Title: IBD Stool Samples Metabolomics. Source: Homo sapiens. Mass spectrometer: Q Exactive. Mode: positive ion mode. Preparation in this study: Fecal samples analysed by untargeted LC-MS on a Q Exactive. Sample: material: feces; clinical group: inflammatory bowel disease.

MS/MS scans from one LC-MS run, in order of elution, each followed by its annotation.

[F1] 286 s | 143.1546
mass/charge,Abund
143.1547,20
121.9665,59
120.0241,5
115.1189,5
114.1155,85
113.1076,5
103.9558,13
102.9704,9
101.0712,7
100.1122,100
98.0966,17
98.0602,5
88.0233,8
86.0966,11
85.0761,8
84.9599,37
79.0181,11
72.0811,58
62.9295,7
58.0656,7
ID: Ion formula C8H19N2+; adduct and structure open. Confidence 0.90.
Fragment ions: 143.1547 C8H19N2+ (precursor); 113.1076 C6H13N2+; 100.1122 C6H14N+; 98.0966 C6H12N+; 86.0966 C5H12N+; 85.0761 C4H9N2+; 72.0811 C4H10N+; 58.0656 C3H8N+

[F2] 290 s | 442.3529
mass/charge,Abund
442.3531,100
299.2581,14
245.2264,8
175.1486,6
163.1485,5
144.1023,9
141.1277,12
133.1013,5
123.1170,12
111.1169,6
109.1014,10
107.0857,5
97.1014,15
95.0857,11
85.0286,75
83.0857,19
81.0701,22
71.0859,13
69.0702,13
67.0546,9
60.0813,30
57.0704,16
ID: Fragments are those of a acylcarnitine. Mass fits CAR 18:1;O, C25H47NO5, as [M+H]+.
Fragment ions: 442.3531 C25H48NO5+ (precursor); 299.2581 C18H35O3+; 175.1486 C13H19+; 163.1485 C12H19+; 144.1023 C7H14NO2+; 141.1277 C9H17O+; 133.1013 C10H13+; 123.1170 C9H15+; 111.1169 C8H15+; 109.1014 C8H13+; 107.0857 C8H11+; 97.1014 C7H13+; 95.0857 C7H11+; 85.0286 C4H5O2+; 83.0857 C6H11+; 81.0701 C6H9+; 71.0859 C5H11+; 69.0702 C5H9+; 67.0546 C5H7+; 60.0813 C3H10N+; 57.0704 C4H9+

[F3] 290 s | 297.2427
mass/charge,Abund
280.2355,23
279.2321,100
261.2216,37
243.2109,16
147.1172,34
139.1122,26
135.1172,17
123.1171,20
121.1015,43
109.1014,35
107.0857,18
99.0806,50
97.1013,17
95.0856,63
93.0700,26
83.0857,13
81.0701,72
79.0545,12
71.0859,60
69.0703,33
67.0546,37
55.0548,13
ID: Ion formula C18H33O3+; adduct and structure open. Confidence 1.00.
Fragment ions: 279.2321 C18H31O2+; 261.2216 C18H29O+; 243.2109 C18H27+; 147.1172 C11H15+; 139.1122 C9H15O+; 135.1172 C10H15+; 123.1171 C9H15+; 121.1015 C9H13+; 109.1014 C8H13+; 107.0857 C8H11+; 99.0806 C6H11O+; 97.1013 C7H13+; 95.0856 C7H11+; 93.0700 C7H9+; 83.0857 C6H11+; 81.0701 C6H9+; 79.0545 C6H7+; 71.0859 C5H11+; 69.0703 C5H9+; 67.0546 C5H7+; 55.0548 C4H7+

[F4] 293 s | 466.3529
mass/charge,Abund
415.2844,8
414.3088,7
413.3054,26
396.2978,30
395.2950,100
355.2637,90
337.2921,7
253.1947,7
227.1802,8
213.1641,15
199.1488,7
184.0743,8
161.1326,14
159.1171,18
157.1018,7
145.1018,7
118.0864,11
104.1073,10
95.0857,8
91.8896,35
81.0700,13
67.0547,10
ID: Ion formula C27H48NO5+; adduct and structure open. Confidence 1.00.
Candidates for C27H44O5 [M+NH4]+, with the chance of each: 0.28 CC(=CCCC(C)C1CCC2C3C(O)CC4CC(O)CCC4(C)C3CC(O)C12C)C(=O)O; 0.07 C=CCC1C(O)C2C(CC(O)C3(C)C(C(C)CCC(=O)O)CCC23)C2(C)CCC(O)CC12; 0.06 C=CCC(CC(C)C1CCC2C3C(O)CC4CC(O)CCC4(C)C3CC(O)C12C)C(=O)O; 0.04 C=CCOC(=O)CCC(C)C1CCC2C3C(O)CC4CC(O)CCC4(C)C3CC(O)C12C; 0.55 not listed
Fragment ions: 413.3054 C27H41O3+; 395.2950 C27H39O2+; 355.2637 C24H35O2+; 253.1947 C19H25+; 227.1802 C17H23+; 213.1641 C16H21+; 199.1488 C15H19+; 161.1326 C12H17+; 159.1171 C12H15+; 157.1018 C12H13+; 145.1018 C11H13+; 95.0857 C7H11+; 81.0700 C6H9+; 67.0547 C5H7+

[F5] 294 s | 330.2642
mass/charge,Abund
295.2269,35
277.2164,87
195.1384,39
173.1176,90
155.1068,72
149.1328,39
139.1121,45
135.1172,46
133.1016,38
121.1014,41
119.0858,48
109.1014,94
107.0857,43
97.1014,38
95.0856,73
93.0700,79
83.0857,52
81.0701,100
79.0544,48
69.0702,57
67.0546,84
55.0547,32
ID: C18H36NO4+; most likely C18H32O4 as [M+NH4]+. No structure assigned. Confidence 0.98.
Fragment ions: 295.2269 C18H31O3+; 277.2164 C18H29O2+; 173.1176 C9H17O3+; 155.1068 C9H15O2+; 149.1328 C11H17+; 139.1121 C9H15O+; 135.1172 C10H15+; 133.1016 C10H13+; 121.1014 C9H13+; 119.0858 C9H11+; 109.1014 C8H13+; 107.0857 C8H11+; 97.1014 C7H13+; 95.0856 C7H11+; 93.0700 C7H9+; 83.0857 C6H11+; 81.0701 C6H9+; 79.0544 C6H7+; 69.0702 C5H9+; 67.0546 C5H7+; 55.0547 C4H7+

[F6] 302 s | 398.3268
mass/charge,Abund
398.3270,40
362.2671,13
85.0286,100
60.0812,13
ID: Lipid: CAR 16:1 (C23H43NO4, [M+H]+). Double-bond position and branching are not determined.
Fragment ions: 398.3270 C23H44NO4+ (precursor); 85.0286 C4H5O2+; 60.0812 C3H10N+

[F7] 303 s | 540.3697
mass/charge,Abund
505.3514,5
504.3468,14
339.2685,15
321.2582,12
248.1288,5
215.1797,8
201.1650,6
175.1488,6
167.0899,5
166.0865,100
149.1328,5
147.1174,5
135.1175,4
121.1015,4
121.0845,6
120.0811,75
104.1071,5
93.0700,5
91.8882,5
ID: Neutral formula C33H49NO5 ([M+H]+); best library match Phenylalanine conjugated chenodeoxycholic acid, SMILES CC(CCC(=O)NC(Cc1ccccc1)C(=O)O)C1CCC2C3C(O)CC4CC(O)CCC4(C)C3CCC12C. Alternative with the same formula: Phe-HDCA (CC(CCC(=O)NC(Cc1ccccc1)C(=O)O)C1CCC2C3CC(O)C4CC(O)CCC4(C)C3CCC12C).
Fragment ions: 504.3468 C33H46NO3+; 339.2685 C24H35O+; 321.2582 C24H33+; 248.1288 C14H18NO3+; 215.1797 C16H23+; 201.1650 C15H21+; 175.1488 C13H19+; 166.0865 C9H12NO2+; 149.1328 C11H17+; 147.1174 C11H15+; 135.1175 C10H15+; 120.0811 C8H10N+; 93.0700 C7H9+

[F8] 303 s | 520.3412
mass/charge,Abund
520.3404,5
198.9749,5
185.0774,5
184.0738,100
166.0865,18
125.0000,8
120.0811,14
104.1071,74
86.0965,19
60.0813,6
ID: [M+H]+ of LPC 18:2, C26H50NO7P (rule-based lipid annotation).
Fragment ions: 520.3404 C26H51NO7P+ (precursor); 184.0738 C5H15NO4P+; 166.0865 C9H12NO2+; 125.0000 C2H6O4P+; 120.0811 C8H10N+; 104.1071 C5H14NO+; 86.0965 C5H12N+; 60.0813 C3H10N+

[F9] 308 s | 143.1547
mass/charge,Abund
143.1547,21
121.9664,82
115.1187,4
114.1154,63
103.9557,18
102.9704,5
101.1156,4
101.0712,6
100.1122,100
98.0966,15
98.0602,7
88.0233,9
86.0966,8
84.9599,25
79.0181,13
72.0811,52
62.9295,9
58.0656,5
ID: Ion formula C8H19N2+; adduct and structure open. Confidence 0.90.
Fragment ions: 143.1547 C8H19N2+ (precursor); 100.1122 C6H14N+; 98.0966 C6H12N+; 86.0966 C5H12N+; 72.0811 C4H10N+; 58.0656 C3H8N+

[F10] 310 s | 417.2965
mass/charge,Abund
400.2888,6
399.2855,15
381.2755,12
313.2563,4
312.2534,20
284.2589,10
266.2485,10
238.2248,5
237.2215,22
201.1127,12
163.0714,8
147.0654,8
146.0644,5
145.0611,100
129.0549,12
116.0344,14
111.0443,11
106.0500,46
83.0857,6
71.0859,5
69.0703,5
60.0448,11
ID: C21H41N2O6+; most likely C21H40N2O6 as [M+H]+. No structure assigned. Likely class: Carboxylic acids and derivatives. Confidence 0.97.
Candidates for C21H40N2O6 [M+H]+, with the chance of each: 0.15 CCCCCCCCCCCCCC(O)CC(=O)NCC(=O)NC(CO)C(=O)O (in silico); 0.06 CC(C)CCCCCCCCCCC(O)CC(=O)NCC(=O)NC(CO)C(=O)O (in silico); 0.79 not listed
Fragment ions: 399.2855 C21H39N2O5+; 381.2755 C21H37N2O4+; 312.2534 C18H34NO3+; 284.2589 C17H34NO2+; 266.2485 C17H32NO+; 237.2215 C16H29O+; 201.1127 C10H17O4+; 163.0714 C5H11N2O4+; 145.0611 C5H9N2O3+; 129.0549 C6H9O3+; 116.0344 C4H6NO3+; 111.0443 C6H7O2+; 106.0500 C3H8NO3+; 83.0857 C6H11+; 71.0859 C5H11+; 69.0703 C5H9+; 60.0448 C2H6NO+

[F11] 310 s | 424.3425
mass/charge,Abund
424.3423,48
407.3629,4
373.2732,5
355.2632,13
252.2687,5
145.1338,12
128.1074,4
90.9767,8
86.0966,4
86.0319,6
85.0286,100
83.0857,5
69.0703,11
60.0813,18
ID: Ion formula C25H46NO4+; adduct and structure open. Confidence 1.00.
Fragment ions: 424.3423 C25H46NO4+ (precursor); 252.2687 C17H34N+; 128.1074 C7H14NO+; 86.0966 C5H12N+; 85.0286 C4H5O2+; 83.0857 C6H11+; 69.0703 C5H9+; 60.0813 C3H10N+

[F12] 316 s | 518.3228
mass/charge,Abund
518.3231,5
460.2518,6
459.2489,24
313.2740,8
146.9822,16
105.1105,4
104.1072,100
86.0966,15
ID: LPC 16:0, C24H50NO7P, [M+Na]+ (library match).
Fragment ions: 518.3231 C24H50NNaO7P+ (precursor); 459.2489 C21H41NaO7P+; 313.2740 C19H37O3+; 146.9822 C2H5NaO4P+; 104.1072 C5H14NO+; 86.0966 C5H12N+
